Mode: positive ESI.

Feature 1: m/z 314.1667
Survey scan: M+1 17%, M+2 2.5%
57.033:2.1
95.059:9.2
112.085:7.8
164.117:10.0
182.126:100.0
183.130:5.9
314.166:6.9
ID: C14H24N3O5+; most likely C14H23N3O5 as [M+H]+. No structure assigned. Elutes at 293 s. Energy setting: 20.
Fragment ions: 95.059 C5H7N2+; 112.085 C5H10N3+; 164.117 C9H14N3+; 182.126 C9H16N3O+; 314.166 C14H24N3O5+ precursor

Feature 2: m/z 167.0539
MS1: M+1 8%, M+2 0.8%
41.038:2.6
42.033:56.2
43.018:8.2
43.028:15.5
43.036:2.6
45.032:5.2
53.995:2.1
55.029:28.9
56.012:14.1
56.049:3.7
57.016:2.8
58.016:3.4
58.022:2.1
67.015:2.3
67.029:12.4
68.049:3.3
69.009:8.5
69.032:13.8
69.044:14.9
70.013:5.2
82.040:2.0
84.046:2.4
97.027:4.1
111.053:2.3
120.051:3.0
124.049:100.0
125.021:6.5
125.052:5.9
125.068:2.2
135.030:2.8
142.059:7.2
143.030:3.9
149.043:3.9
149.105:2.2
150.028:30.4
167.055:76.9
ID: C6H7N4O2+; most likely C6H6N4O2 as [M+H]+. No structure assigned. Class: Imidazopyrimidines. Elutes at 294 s. Energy setting: 20.
Ranked candidates for C6H6N4O2 [M+H]+: 0.06 9-Methylxanthine, Cn1cnc2c(=O)[nH]c(=O)[nH]c21; 0.05 7-methylxanthine, Cn1cnc2nc(O)nc(O)c21; 0.04 5-amino-3-methylimidazo[4,5-d][1,3]oxazin-7-one, Cn1cnc2c(=O)oc(N)nc21; 0.85 something else
Fragment ions: 42.033 C2H4N+; 43.018 C2H3O+; 45.032 C2H5O+; 55.029 C2H3N2+; 56.012 C2H2NO+; 67.029 C3H3N2+; 69.009 C2HN2O+ (C4H6N2O lost); 69.044 C3H5N2+ (C3H2N2O2 lost); 124.049 C5H6N3O+ (HNCO lost); 150.028 C6H4N3O2+ (NH3 lost); 167.055 C6H7N4O2+ precursor

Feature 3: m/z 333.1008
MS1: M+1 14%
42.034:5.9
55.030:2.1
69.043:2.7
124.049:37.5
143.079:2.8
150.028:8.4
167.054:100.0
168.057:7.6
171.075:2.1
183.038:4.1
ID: Composition C12H13N8O4+; not identified further. Class: Imidazopyrimidines. Elutes at 296 s. Energy setting: 20.
Fragment ions: 42.034 C2H4N+; 150.028 C6H4N3O2+

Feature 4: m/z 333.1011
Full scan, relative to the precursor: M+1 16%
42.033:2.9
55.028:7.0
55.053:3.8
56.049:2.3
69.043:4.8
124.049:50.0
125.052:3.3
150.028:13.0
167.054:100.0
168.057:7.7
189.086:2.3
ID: Composition C12H13N8O4+; not identified further. Class: Imidazopyrimidines. Elutes at 297 s. Energy setting: 20.
Fragment ions: 55.028 C2H3N2+; 69.043 C3H5N2+; 124.049 C5H6N3O+; 150.028 C6H4N3O2+

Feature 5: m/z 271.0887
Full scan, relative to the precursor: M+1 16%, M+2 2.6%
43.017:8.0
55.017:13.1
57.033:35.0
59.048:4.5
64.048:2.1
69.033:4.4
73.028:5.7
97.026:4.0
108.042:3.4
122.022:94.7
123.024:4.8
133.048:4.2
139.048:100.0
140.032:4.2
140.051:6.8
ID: C11H15N2O6+; most likely C11H14N2O6 as [M+H]+. No structure assigned. Elutes at 293 s. Energy setting: 20.
Fragment ions: 43.017 C2H3O+; 55.017 C3H3O+; 57.033 C3H5O+; 59.048 C3H7O+; 69.033 C4H5O+; 73.028 C3H5O2+; 122.022 C6H4NO2+; 133.048 C5H9O4+; 139.048 C6H7N2O2+

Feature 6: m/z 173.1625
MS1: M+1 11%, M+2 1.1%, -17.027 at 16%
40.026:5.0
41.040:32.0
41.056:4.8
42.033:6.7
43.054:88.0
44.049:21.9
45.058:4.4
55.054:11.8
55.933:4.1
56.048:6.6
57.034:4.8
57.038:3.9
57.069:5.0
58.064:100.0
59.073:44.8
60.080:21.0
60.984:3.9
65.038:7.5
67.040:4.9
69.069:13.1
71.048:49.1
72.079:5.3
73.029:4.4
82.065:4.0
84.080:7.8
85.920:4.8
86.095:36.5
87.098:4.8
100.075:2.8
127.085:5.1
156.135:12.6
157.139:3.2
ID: Composition C9H21N2O+; not identified further. Elutes at 293 s. Energy setting: 20.
Fragment ions: 41.040 C3H5+; 42.033 C2H4N+; 43.054 C3H7+; 44.049 C2H6N+; 55.054 C4H7+; 56.048 C3H6N+; 57.034 C3H5O+; 57.069 C4H9+; 58.064 C3H8N+; 60.080 C3H10N+; 65.038 C5H5+; 69.069 C5H9+; 71.048 C4H7O+; 72.079 C4H10N+; 82.065 C5H8N+ (C4H13NO lost); 84.080 C5H10N+ (C4H11NO lost); 86.095 C5H12N+ (C4H9NO lost)

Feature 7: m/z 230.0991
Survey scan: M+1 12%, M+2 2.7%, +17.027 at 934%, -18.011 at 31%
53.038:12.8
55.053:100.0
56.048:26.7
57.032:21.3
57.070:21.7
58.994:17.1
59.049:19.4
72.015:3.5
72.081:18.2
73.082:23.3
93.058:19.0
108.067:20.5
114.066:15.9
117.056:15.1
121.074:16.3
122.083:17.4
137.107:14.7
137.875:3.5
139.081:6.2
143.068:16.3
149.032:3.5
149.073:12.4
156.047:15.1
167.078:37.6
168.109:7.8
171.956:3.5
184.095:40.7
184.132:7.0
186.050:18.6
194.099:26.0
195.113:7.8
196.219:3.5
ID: Composition C10H16NO5+; not identified further. Another ion of the same compound would help confirm this. Elutes at 298 s. Energy setting: 20.
Fragment ions: 53.038 C4H5+; 55.053 C4H7+; 56.048 C3H6N+; 57.032 C3H5O+; 57.070 C4H9+; 59.049 C3H7O+; 72.081 C4H10N+; 117.056 C5H9O3+; 143.068 C7H11O3+ (C3H5NO2 lost); 184.095 C9H14NO3+ (CH2O2 lost)

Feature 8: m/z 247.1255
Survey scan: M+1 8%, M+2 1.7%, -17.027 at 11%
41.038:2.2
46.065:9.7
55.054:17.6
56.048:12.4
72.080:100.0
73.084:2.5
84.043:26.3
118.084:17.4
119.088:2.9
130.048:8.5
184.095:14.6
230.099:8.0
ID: Composition C10H19N2O5+; not identified further. Class: Carboxylic acids and derivatives. Elutes at 298 s. Energy setting: 20.
Fragment ions: 46.065 C2H8N+; 55.054 C4H7+; 56.048 C3H6N+; 72.080 C4H10N+; 84.043 C4H6NO+; 118.084 C5H12NO2+; 130.048 C5H8NO3+; 184.095 C9H14NO3+ (CH5NO2 lost); 230.099 C10H16NO5+ (NH3 lost)

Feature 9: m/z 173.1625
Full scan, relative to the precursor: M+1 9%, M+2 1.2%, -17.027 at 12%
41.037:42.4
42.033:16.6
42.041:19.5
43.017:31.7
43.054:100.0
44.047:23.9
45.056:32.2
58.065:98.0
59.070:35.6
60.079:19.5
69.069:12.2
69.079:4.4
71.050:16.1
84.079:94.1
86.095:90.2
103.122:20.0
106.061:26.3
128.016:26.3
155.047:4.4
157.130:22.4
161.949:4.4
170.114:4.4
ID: Composition C9H21N2O+; not identified further. Elutes at 295 s. Energy setting: 20.
Fragment ions: 41.037 C3H5+; 42.033 C2H4N+; 43.017 C2H3O+; 43.054 C3H7+; 58.065 C3H8N+; 60.079 C3H10N+; 69.069 C5H9+; 71.050 C4H7O+; 84.079 C5H10N+ (C4H11NO lost); 86.095 C5H12N+ (C4H9NO lost); 103.122 C5H15N2+ (C4H6O lost)

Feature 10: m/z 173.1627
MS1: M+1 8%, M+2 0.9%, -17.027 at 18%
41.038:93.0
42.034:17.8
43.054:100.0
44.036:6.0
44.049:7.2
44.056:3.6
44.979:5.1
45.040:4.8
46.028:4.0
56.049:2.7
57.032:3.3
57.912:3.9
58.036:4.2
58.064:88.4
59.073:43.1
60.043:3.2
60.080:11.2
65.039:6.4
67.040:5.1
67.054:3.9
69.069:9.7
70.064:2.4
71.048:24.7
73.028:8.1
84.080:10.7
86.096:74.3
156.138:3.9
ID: Composition C9H21N2O+; not identified further. Elutes at 294 s. Energy setting: 20.
Fragment ions: 41.038 C3H5+; 42.034 C2H4N+; 43.054 C3H7+; 44.049 C2H6N+; 46.028 CH4NO+; 58.064 C3H8N+; 60.080 C3H10N+; 65.039 C5H5+; 69.069 C5H9+; 71.048 C4H7O+; 84.080 C5H10N+ (C4H11NO lost); 86.096 C5H12N+ (C4H9NO lost)

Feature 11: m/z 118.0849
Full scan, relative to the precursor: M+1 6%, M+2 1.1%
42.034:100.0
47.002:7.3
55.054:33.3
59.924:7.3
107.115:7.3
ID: Composition C5H12NO2+; not identified further. May be an in-source fragment. Elutes at 298 s. Energy setting: 20.
Fragment ions: 42.034 C2H4N+ (C3H8O2 lost); 55.054 C4H7+ (CH5NO2 lost)

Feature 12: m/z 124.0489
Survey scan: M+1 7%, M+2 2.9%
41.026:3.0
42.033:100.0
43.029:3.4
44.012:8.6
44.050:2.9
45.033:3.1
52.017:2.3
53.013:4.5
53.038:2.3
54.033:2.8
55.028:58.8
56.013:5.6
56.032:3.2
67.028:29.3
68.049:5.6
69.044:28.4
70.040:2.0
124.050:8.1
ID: Composition C5H6N3O+; not identified further. Elutes at 296 s. Energy setting: 20.
Fragment ions: 42.033 C2H4N+ (C3H2N2O lost); 44.012 CH2NO+ (C4H4N2 lost); 53.013 C2HN2+ (C3H5NO lost); 55.028 C2H3N2+ (C3H3NO lost); 56.013 C2H2NO+ (C3H4N2 lost); 67.028 C3H3N2+ (C2H3NO lost); 68.049 C4H6N+ (CN2O lost); 69.044 C3H5N2+ (C2HNO lost); 124.050 C5H6N3O+ precursor

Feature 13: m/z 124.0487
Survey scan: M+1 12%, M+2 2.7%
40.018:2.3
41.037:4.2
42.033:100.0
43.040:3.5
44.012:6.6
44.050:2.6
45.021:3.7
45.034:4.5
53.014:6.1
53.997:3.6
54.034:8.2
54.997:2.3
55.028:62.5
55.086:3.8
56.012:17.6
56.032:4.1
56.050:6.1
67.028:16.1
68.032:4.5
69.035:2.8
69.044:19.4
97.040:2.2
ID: C5H6N3O+; most likely C5H5N3O as [M+H]+. No structure assigned. Elutes at 295 s. Energy setting: 20.
Fragment ions: 41.037 C3H5+ (C2HN3O lost); 42.033 C2H4N+ (C3H2N2O lost); 44.012 CH2NO+ (C4H4N2 lost); 53.014 C2HN2+ (C3H5NO lost); 54.034 C3H4N+ (C2H2N2O lost); 55.028 C2H3N2+ (C3H3NO lost); 56.012 C2H2NO+ (C3H4N2 lost); 56.050 C3H6N+ (C2N2O lost); 67.028 C3H3N2+ (C2H3NO lost); 69.044 C3H5N2+ (C2HNO lost)

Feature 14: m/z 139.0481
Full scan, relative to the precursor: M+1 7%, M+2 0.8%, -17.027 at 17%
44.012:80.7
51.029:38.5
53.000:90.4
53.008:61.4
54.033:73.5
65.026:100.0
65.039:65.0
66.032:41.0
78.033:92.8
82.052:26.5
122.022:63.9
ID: Tentative composition C6H7N2O2+. Elutes at 293 s. Energy setting: 20.
Fragment ions: 44.012 CH2NO+ (C5H5NO lost); 53.000 C3HO+ (C3H6N2O lost); 54.033 C3H4N+ (C3H3NO2 lost); 65.039 C5H5+ (CH2N2O2 lost); 66.032 C4H4N+ (C2H3NO2 lost); 78.033 C5H4N+ (CH3NO2 lost); 122.022 C6H4NO2+ (NH3 lost)

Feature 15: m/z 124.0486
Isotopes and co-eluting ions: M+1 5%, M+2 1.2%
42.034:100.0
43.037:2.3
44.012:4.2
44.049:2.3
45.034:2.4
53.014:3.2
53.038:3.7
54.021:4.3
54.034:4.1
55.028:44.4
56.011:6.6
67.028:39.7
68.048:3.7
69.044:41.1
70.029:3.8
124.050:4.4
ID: C5H6N3O+; most likely C5H5N3O as [M+H]+. No structure assigned. Elutes at 297 s. Energy setting: 20.
Fragment ions: 42.034 C2H4N+ (C3H2N2O lost); 44.012 CH2NO+ (C4H4N2 lost); 54.034 C3H4N+ (C2H2N2O lost); 55.028 C2H3N2+ (C3H3NO lost); 56.011 C2H2NO+ (C3H4N2 lost); 67.028 C3H3N2+ (C2H3NO lost); 69.044 C3H5N2+ (C2HNO lost); 124.050 C5H6N3O+ precursor

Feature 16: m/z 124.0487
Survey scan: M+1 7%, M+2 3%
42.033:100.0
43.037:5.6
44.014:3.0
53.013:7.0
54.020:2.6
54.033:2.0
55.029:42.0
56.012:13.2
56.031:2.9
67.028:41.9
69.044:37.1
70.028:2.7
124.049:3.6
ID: C5H6N3O+; most likely C5H5N3O as [M+H]+. No structure assigned. Elutes at 296 s. Energy setting: 20.
Fragment ions: 42.033 C2H4N+ (C3H2N2O lost); 53.013 C2HN2+ (C3H5NO lost); 55.029 C2H3N2+ (C3H3NO lost); 56.012 C2H2NO+ (C3H4N2 lost); 67.028 C3H3N2+ (C2H3NO lost); 69.044 C3H5N2+ (C2HNO lost); 124.049 C5H6N3O+ precursor

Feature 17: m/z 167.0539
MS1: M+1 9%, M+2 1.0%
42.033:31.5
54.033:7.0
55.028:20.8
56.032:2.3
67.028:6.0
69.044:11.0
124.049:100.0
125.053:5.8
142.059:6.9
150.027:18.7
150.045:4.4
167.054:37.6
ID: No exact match. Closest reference: 7-MeG, Cn1cnc2[nH]c(=N)nc(O)c21 ([M+H]+ 166.0723), shifted by +0.9840 (+O -HN). Likely C6H6N4O2, observed as [M+H]+. Most simply NH replaced by O (such as amide to acid), position undetermined. Treat the relationship as a lead only. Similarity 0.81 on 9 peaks. Elutes at 296 s. Energy setting: 20.
Fragment ions: 42.033 C2H4N+; 67.028 C3H3N2+; 69.044 C3H5N2+ (C3H2N2O2 lost); 124.049 C5H6N3O+ (HNCO lost); 167.054 C6H7N4O2+ precursor

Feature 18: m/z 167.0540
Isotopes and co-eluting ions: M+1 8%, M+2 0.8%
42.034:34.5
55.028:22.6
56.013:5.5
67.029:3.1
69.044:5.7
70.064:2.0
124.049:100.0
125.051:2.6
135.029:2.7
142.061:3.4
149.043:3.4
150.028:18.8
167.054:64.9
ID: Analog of 7-MeG (Cn1cnc2[nH]c(=N)nc(O)c21); mass difference +0.9840, +O -HN. That gives C6H6N4O2 ([M+H]+). Most simply NH replaced by O (such as amide to acid), position undetermined. Treat the relationship as a lead only. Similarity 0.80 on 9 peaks. Elutes at 297 s. Energy setting: 20.
Fragment ions: 42.034 C2H4N+; 67.029 C3H3N2+; 69.044 C3H5N2+ (C3H2N2O2 lost); 124.049 C5H6N3O+ (HNCO lost); 149.043 C6H5N4O+ (H2O lost); 150.028 C6H4N3O2+ (NH3 lost); 167.054 C6H7N4O2+ precursor

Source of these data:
Organism or sample type: Homo sapiens
MS platform: Bruker TIMS tof MS
Preparation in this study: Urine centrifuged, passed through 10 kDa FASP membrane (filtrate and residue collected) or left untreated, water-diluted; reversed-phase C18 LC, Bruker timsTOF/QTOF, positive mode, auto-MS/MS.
Material: urine
Extract: FASP filtrate
This injection: chromatography: Reversed phase; Bruker Intensity Solo 1.8 C18-2 (2.1 × 100 mm 1.8 μm 90 Å); sample source: Urine; factor: Metabolite peak Area
Dataset: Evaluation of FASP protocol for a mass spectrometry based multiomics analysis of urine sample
